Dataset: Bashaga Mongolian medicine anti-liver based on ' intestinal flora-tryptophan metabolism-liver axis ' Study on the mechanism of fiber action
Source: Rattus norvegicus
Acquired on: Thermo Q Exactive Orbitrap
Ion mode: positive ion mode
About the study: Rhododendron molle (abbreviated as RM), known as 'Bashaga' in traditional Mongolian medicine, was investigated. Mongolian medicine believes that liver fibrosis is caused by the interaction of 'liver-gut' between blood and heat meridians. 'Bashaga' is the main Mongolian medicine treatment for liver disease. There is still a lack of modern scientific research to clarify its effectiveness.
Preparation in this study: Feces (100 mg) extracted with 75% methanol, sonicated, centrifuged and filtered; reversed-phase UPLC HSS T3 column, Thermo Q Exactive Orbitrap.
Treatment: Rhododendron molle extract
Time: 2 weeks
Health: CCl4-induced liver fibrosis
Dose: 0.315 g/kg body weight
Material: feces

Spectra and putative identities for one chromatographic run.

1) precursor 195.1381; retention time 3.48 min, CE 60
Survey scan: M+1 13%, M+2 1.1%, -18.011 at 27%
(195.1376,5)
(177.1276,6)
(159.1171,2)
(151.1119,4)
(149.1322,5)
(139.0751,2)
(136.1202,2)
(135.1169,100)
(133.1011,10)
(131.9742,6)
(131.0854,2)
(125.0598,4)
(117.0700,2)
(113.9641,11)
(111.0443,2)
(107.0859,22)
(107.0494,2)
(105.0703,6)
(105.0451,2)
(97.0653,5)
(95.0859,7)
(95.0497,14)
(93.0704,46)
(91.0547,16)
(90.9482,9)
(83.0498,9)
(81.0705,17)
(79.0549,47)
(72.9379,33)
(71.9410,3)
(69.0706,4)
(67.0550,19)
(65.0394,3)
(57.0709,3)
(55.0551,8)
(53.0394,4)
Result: Composition C12H19O2+; not identified further. Estimated probability 1.00.
Annotated peaks: 195.1376: C12H19O2+ (precursor) | 177.1276: C12H17O+ | 149.1322: C11H17+ | 135.1169: C10H15+ | 133.1011: C10H13+ | 107.0859: C8H11+ | 105.0703: C8H9+ | 97.0653: C6H9O+ | 95.0859: C7H11+ | 95.0497: C6H7O+ | 93.0704: C7H9+ | 91.0547: C7H7+ | 83.0498: C5H7O+ | 81.0705: C6H9+ | 79.0549: C6H7+ | 69.0706: C5H9+ | 67.0550: C5H7+ | 55.0551: C4H7+

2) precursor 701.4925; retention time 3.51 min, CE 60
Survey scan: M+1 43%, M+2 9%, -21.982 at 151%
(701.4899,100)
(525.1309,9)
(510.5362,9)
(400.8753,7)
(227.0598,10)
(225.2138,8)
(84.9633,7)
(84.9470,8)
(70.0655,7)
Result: No confident match or formula.

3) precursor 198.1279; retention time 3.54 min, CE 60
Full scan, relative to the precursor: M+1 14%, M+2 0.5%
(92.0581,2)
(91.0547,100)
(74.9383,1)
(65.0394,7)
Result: Composition C14H16N+; not identified further. Likely class: Benzene and substituted derivatives. Estimated probability 1.00.
Annotated peaks: 91.0547: C7H7+ | 65.0394: C5H5+

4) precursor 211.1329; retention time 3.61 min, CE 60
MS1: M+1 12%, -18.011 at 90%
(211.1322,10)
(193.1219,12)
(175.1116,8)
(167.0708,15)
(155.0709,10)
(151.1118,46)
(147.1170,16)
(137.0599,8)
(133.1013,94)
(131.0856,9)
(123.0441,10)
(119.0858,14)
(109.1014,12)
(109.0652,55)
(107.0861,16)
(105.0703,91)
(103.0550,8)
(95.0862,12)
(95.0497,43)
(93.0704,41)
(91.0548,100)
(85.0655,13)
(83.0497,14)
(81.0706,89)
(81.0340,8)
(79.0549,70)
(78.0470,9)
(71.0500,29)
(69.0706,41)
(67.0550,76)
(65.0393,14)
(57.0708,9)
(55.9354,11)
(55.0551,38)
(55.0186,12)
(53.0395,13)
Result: [M+H]+, C12H18O3, CCC=CCC1C(=O)CCC1CC(=O)O, Jasmonic acid [level 2].
Annotated peaks: 211.1322: C12H19O3+ (precursor) | 155.0709: C8H11O3+ (*CC1C(=O)CCC1CC(=O)O) | 151.1118: C10H15O+ (*C1CCC(=O)C1CC=CCC) | 147.1170: C11H15+ | 137.0599: C8H9O2+ | 133.1013: C10H13+ | 131.0856: C10H11+ | 119.0858: C9H11+ | 109.1014: C8H13+ | 109.0652: C7H9O+ | 107.0861: C8H11+ | 105.0703: C8H9+ | 103.0550: C8H7+ | 95.0862: C7H11+ | 95.0497: C6H7O+ | 93.0704: C7H9+ | 91.0548: C7H7+ | 85.0655: C5H9O+ | 83.0497: C5H7O+ | 81.0706: C6H9+ | 81.0340: C5H5O+ | 79.0549: C6H7+ | 71.0500: C4H7O+ | 69.0706: C5H9+ (*CC=CCC) | 67.0550: C5H7+ | 65.0393: C5H5+ | 57.0708: C4H9+ (*C=CCC) | 55.0551: C4H7+ (*C=CCC) | 55.0186: C3H3O+ | 53.0395: C4H5+

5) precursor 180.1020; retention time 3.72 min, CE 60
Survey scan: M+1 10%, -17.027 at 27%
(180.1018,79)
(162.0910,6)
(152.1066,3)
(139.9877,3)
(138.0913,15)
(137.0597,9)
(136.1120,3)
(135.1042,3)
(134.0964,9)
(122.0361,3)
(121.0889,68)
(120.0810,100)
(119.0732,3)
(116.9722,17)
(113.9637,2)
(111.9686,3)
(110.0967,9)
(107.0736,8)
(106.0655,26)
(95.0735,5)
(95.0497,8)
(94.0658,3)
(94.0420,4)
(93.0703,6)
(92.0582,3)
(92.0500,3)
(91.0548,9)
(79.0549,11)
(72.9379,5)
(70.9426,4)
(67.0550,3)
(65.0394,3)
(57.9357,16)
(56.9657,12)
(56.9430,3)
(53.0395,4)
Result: Composition C10H14NO2+; not identified further. May be an in-source fragment. Estimated probability 0.98.
Annotated peaks: 180.1018: C10H14NO2+ (precursor) | 162.0910: C10H12NO+ | 138.0913: C8H12NO+ | 137.0597: C8H9O2+ | 134.0964: C9H12N+ | 121.0889: C8H11N+• | 120.0810: C8H10N+ | 110.0967: C7H12N+ | 106.0655: C7H8N+ | 95.0497: C6H7O+ | 93.0703: C7H9+ | 91.0548: C7H7+ | 79.0549: C6H7+ | 53.0395: C4H5+

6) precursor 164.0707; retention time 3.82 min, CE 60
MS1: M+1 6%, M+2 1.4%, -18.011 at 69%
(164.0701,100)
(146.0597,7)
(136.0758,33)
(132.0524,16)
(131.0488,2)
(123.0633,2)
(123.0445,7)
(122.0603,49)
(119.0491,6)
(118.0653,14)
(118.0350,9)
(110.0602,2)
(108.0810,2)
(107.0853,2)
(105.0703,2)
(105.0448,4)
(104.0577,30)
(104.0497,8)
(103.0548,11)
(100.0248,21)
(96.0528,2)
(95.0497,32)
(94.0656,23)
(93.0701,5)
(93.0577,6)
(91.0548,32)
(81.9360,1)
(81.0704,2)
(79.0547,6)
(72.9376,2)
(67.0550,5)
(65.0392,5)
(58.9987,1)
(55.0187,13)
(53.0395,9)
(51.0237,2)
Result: Composition C9H10NO2+; not identified further. Estimated probability 0.99.
Annotated peaks: 164.0701: C9H10NO2+ (precursor) | 146.0597: C9H8NO+ | 136.0758: C8H10NO+ | 123.0445: C7H7O2+ | 122.0603: C7H8NO+ | 119.0491: C8H7O+ | 118.0653: C8H8N+ | 108.0810: C7H10N+ | 105.0703: C8H9+ | 104.0497: C7H6N+ | 103.0548: C8H7+ | 95.0497: C6H7O+ | 94.0656: C6H8N+ | 93.0701: C7H9+ | 91.0548: C7H7+ | 79.0547: C6H7+ | 67.0550: C5H7+ | 65.0392: C5H5+ | 55.0187: C3H3O+ | 53.0395: C4H5+

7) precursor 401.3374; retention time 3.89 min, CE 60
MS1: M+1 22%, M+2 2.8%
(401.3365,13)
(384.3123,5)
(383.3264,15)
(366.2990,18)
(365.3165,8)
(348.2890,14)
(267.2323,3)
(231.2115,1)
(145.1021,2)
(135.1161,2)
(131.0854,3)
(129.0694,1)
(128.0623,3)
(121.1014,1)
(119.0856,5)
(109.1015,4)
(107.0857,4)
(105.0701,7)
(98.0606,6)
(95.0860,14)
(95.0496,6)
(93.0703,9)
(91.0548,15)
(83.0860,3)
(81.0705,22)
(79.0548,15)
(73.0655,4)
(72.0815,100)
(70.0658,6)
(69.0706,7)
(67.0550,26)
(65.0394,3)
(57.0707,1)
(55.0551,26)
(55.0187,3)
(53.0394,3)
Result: Ion C22H45N2O4+, likely [M+H]+ of C22H44N2O4; structure open. Estimated probability 0.90.
Annotated peaks: 401.3365: C22H45N2O4+ (precursor) | 384.3123: C22H42NO4+ | 119.0856: C9H11+ | 105.0701: C8H9+ | 98.0606: C5H8NO+ | 95.0860: C7H11+ | 95.0496: C6H7O+ | 93.0703: C7H9+ | 91.0548: C7H7+ | 81.0705: C6H9+ | 79.0548: C6H7+ | 72.0815: C4H10N+ | 70.0658: C4H8N+ | 69.0706: C5H9+ | 67.0550: C5H7+ | 55.0551: C4H7+

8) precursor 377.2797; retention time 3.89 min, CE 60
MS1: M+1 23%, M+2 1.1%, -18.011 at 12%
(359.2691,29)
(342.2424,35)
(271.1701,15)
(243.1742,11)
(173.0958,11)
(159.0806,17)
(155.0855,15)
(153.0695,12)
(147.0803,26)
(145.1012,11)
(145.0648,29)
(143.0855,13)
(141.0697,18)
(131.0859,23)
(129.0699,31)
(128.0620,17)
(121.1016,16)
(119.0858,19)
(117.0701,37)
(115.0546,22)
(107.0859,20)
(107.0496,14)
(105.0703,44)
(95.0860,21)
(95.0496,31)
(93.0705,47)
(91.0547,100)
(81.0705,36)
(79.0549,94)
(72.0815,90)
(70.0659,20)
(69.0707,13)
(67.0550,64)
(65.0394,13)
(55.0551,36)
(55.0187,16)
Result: Best ion formula, uncertain: C22H37N2O3+. Estimated probability 0.65.
Annotated peaks: 159.0806: C11H11O+ | 155.0855: C12H11+ | 147.0803: C10H11O+ | 145.1012: C11H13+ | 145.0648: C10H9O+ | 143.0855: C11H11+ | 141.0697: C11H9+ | 131.0859: C10H11+ | 129.0699: C10H9+ | 128.0620: C10H8+• | 121.1016: C9H13+ | 119.0858: C9H11+ | 117.0701: C9H9+ | 115.0546: C9H7+ | 107.0859: C8H11+ | 107.0496: C7H7O+ | 105.0703: C8H9+ | 95.0860: C7H11+ | 95.0496: C6H7O+ | 93.0705: C7H9+ | 91.0547: C7H7+ | 81.0705: C6H9+ | 79.0549: C6H7+ | 72.0815: C4H10N+ | 70.0659: C4H8N+ | 69.0707: C5H9+ | 67.0550: C5H7+ | 65.0394: C5H5+ | 55.0551: C4H7+ | 55.0187: C3H3O+

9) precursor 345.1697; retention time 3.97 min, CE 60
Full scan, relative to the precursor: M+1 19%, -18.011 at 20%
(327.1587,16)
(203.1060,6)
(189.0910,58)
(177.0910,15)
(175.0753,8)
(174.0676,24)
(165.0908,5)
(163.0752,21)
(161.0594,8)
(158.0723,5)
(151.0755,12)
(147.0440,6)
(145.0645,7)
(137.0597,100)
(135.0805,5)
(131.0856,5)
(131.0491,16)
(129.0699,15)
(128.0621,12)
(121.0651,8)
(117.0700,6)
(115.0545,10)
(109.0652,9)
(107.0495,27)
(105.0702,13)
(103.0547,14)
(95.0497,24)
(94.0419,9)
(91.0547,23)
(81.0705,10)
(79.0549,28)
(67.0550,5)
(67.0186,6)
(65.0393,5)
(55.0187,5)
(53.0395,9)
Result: Composition C20H25O5+; not identified further. Estimated probability 0.99.
Annotated peaks: 189.0910: C12H13O2+ | 177.0910: C11H13O2+ | 175.0753: C11H11O2+ | 174.0676: C11H10O2+• | 165.0908: C10H13O2+ | 163.0752: C10H11O2+ | 151.0755: C9H11O2+ | 147.0440: C9H7O2+ | 145.0645: C10H9O+ | 137.0597: C8H9O2+ | 135.0805: C9H11O+ | 131.0856: C10H11+ | 131.0491: C9H7O+ | 129.0699: C10H9+ | 128.0621: C10H8+• | 121.0651: C8H9O+ | 117.0700: C9H9+ | 115.0545: C9H7+ | 109.0652: C7H9O+ | 107.0495: C7H7O+ | 105.0702: C8H9+ | 103.0547: C8H7+ | 95.0497: C6H7O+ | 91.0547: C7H7+ | 81.0705: C6H9+ | 79.0549: C6H7+ | 67.0550: C5H7+ | 67.0186: C4H3O+ | 65.0393: C5H5+ | 55.0187: C3H3O+ | 53.0395: C4H5+

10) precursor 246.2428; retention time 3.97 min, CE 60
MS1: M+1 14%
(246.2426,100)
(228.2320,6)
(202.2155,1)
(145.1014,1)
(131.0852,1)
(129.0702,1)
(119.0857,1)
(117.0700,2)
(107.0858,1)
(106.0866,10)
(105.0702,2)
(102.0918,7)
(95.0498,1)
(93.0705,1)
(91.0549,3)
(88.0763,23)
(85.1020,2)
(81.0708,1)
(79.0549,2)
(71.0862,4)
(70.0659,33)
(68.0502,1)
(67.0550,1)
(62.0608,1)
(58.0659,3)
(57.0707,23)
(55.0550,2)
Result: Composition C14H32NO2+; not identified further. Estimated probability 1.00.
Annotated peaks: 246.2426: C14H32NO2+ (precursor) | 85.1020: C6H13+ | 81.0708: C6H9+ | 79.0549: C6H7+ | 71.0862: C5H11+ | 57.0707: C4H9+ | 55.0550: C4H7+

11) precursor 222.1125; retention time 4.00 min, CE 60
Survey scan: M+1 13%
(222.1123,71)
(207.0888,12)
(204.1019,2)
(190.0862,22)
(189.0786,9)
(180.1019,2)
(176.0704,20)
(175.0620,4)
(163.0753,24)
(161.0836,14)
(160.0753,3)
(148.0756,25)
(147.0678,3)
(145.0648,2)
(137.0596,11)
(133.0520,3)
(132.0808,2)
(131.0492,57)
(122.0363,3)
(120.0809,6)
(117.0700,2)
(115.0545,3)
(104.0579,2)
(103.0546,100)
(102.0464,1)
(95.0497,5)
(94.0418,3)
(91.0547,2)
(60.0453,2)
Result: Composition C12H16NO3+; not identified further. Estimated probability 0.99.
Annotated peaks: 222.1123: C12H16NO3+ (precursor) | 190.0862: C11H12NO2+ | 176.0704: C10H10NO2+ | 163.0753: C10H11O2+ | 161.0836: C10H11NO+• | 148.0756: C9H10NO+ | 137.0596: C8H9O2+ | 131.0492: C9H7O+ | 120.0809: C8H10N+ | 103.0546: C8H7+ | 95.0497: C6H7O+
Ranked candidates for C12H15NO3 [M+H]+: 28% N-[3-(4-hydroxy-3-methoxyphenyl)prop-2-enyl]acetamide, COc1cc(C=CCNC(C)=O)ccc1O | 72% other

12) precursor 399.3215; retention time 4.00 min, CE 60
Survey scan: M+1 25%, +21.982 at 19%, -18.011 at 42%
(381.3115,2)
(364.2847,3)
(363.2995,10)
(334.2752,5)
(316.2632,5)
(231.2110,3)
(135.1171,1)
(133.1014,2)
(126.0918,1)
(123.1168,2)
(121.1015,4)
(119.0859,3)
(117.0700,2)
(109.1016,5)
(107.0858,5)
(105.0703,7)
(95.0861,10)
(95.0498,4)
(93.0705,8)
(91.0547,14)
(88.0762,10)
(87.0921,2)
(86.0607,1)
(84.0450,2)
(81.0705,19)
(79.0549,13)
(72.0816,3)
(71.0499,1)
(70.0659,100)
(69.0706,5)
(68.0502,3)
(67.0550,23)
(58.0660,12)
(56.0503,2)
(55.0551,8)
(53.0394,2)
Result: Ion C22H43N2O4+, likely [M+H]+ of C22H42N2O4; structure open. Estimated probability 0.90.
Annotated peaks: 334.2752: C21H36NO2+ | 109.1016: C8H13+ | 107.0858: C8H11+ | 105.0703: C8H9+ | 95.0861: C7H11+ | 93.0705: C7H9+ | 91.0547: C7H7+ | 88.0762: C4H10NO+ | 81.0705: C6H9+ | 79.0549: C6H7+ | 70.0659: C4H8N+ | 69.0706: C5H9+ | 67.0550: C5H7+ | 58.0660: C3H8N+ | 55.0551: C4H7+

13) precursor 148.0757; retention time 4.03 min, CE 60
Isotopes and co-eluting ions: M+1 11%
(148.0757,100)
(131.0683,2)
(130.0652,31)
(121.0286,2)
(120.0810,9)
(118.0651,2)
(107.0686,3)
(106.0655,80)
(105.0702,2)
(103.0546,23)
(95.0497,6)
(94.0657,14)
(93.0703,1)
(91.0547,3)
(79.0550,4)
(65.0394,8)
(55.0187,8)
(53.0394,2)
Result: Composition C9H10NO+; not identified further. May be an in-source fragment. Estimated probability 1.00.
Annotated peaks: 148.0757: C9H10NO+ (precursor) | 130.0652: C9H8N+ | 120.0810: C8H10N+ | 106.0655: C7H8N+ | 103.0546: C8H7+ | 95.0497: C6H7O+ | 94.0657: C6H8N+ | 79.0550: C6H7+ | 65.0394: C5H5+ | 55.0187: C3H3O+

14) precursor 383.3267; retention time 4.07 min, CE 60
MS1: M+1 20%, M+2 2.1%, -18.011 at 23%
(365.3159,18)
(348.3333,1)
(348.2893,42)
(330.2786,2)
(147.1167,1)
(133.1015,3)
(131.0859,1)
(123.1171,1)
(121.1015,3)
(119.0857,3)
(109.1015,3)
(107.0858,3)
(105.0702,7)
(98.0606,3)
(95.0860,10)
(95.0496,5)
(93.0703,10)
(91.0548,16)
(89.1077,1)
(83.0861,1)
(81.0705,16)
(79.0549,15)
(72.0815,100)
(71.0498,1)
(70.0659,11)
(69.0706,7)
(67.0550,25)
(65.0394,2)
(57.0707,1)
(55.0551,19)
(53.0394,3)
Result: Ion C22H43N2O3+, likely [M+H]+ of C22H42N2O3; structure open. Estimated probability 0.97.
Annotated peaks: 105.0702: C8H9+ | 95.0860: C7H11+ | 95.0496: C6H7O+ | 93.0703: C7H9+ | 91.0548: C7H7+ | 81.0705: C6H9+ | 79.0549: C6H7+ | 72.0815: C4H10N+ | 70.0659: C4H8N+ | 69.0706: C5H9+ | 67.0550: C5H7+ | 55.0551: C4H7+

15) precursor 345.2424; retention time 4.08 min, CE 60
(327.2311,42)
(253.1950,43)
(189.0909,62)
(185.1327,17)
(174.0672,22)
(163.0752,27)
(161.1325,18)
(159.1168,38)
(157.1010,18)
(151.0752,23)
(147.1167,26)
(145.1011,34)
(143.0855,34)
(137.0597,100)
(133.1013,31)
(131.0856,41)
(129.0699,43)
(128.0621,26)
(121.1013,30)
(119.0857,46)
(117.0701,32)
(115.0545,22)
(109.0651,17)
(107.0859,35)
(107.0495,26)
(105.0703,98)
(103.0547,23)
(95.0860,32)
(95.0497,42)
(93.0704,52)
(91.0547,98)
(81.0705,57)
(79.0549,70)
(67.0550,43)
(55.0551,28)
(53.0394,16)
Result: Composition C22H33O3+; not identified further. Estimated probability 0.99.
Annotated peaks: 189.0909: C12H13O2+ | 185.1327: C14H17+ | 163.0752: C10H11O2+ | 161.1325: C12H17+ | 159.1168: C12H15+ | 157.1010: C12H13+ | 151.0752: C9H11O2+ | 147.1167: C11H15+ | 145.1011: C11H13+ | 143.0855: C11H11+ | 137.0597: C8H9O2+ | 133.1013: C10H13+ | 131.0856: C10H11+ | 129.0699: C10H9+ | 128.0621: C10H8+• | 121.1013: C9H13+ | 119.0857: C9H11+ | 117.0701: C9H9+ | 115.0545: C9H7+ | 109.0651: C7H9O+ | 107.0859: C8H11+ | 107.0495: C7H7O+ | 105.0703: C8H9+ | 103.0547: C8H7+ | 95.0860: C7H11+ | 95.0497: C6H7O+ | 93.0704: C7H9+ | 91.0547: C7H7+ | 81.0705: C6H9+ | 79.0549: C6H7+ | 67.0550: C5H7+ | 55.0551: C4H7+ | 53.0394: C4H5+

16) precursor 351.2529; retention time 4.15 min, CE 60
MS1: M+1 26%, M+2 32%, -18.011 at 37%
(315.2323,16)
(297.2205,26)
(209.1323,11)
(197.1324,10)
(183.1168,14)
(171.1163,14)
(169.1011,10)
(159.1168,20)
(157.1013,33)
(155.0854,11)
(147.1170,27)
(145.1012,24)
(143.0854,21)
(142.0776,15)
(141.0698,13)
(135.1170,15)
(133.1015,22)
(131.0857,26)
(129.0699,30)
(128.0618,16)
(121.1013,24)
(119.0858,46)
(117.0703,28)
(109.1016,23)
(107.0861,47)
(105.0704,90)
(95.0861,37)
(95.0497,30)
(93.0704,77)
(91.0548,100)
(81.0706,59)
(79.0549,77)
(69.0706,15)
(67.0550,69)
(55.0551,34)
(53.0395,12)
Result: Ion C21H35O4+, likely [M+H]+ of C21H34O4; structure open. Estimated probability 0.95.
Annotated peaks: 315.2323: C21H31O2+ | 183.1168: C14H15+ | 169.1011: C13H13+ | 159.1168: C12H15+ | 157.1013: C12H13+ | 155.0854: C12H11+ | 147.1170: C11H15+ | 145.1012: C11H13+ | 143.0854: C11H11+ | 142.0776: C11H10+• | 141.0698: C11H9+ | 135.1170: C10H15+ | 133.1015: C10H13+ | 131.0857: C10H11+ | 129.0699: C10H9+ | 128.0618: C10H8+• | 121.1013: C9H13+ | 119.0858: C9H11+ | 117.0703: C9H9+ | 109.1016: C8H13+ | 107.0861: C8H11+ | 105.0704: C8H9+ | 95.0861: C7H11+ | 95.0497: C6H7O+ | 93.0704: C7H9+ | 91.0548: C7H7+ | 81.0706: C6H9+ | 79.0549: C6H7+ | 69.0706: C5H9+ | 67.0550: C5H7+ | 55.0551: C4H7+ | 53.0395: C4H5+
Ranked candidates for C21H34O4 [M+H]+: 24% Tetrahydrocorticosterone, CC12CC(O)C3C(CCC4CC(O)CCC43C)C1CCC2C(=O)CO | 76% other

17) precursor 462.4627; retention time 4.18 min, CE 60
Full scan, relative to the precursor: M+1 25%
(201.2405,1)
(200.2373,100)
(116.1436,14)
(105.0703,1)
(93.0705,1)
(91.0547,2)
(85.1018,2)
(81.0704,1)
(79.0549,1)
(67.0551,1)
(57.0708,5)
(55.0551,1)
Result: Not annotated.

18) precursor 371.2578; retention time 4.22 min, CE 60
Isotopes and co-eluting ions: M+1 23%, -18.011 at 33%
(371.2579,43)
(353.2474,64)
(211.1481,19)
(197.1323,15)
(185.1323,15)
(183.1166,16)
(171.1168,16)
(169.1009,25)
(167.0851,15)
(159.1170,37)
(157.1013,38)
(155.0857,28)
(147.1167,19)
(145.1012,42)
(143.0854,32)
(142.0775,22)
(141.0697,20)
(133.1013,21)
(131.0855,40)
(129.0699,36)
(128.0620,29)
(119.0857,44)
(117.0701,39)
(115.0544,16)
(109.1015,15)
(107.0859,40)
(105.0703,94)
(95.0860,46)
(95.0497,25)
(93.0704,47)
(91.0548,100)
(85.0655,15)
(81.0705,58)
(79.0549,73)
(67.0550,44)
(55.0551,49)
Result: Composition C24H35O3+; not identified further. Estimated probability 0.99.
Annotated peaks: 371.2579: C24H35O3+ (precursor) | 211.1481: C16H19+ | 185.1323: C14H17+ | 183.1166: C14H15+ | 171.1168: C13H15+ | 169.1009: C13H13+ | 159.1170: C12H15+ | 157.1013: C12H13+ | 155.0857: C12H11+ | 147.1167: C11H15+ | 145.1012: C11H13+ | 143.0854: C11H11+ | 142.0775: C11H10+• | 141.0697: C11H9+ | 133.1013: C10H13+ | 131.0855: C10H11+ | 129.0699: C10H9+ | 128.0620: C10H8+• | 119.0857: C9H11+ | 117.0701: C9H9+ | 115.0544: C9H7+ | 109.1015: C8H13+ | 107.0859: C8H11+ | 105.0703: C8H9+ | 95.0860: C7H11+ | 95.0497: C6H7O+ | 93.0704: C7H9+ | 91.0548: C7H7+ | 85.0655: C5H9O+ | 81.0705: C6H9+ | 79.0549: C6H7+ | 67.0550: C5H7+ | 55.0551: C4H7+
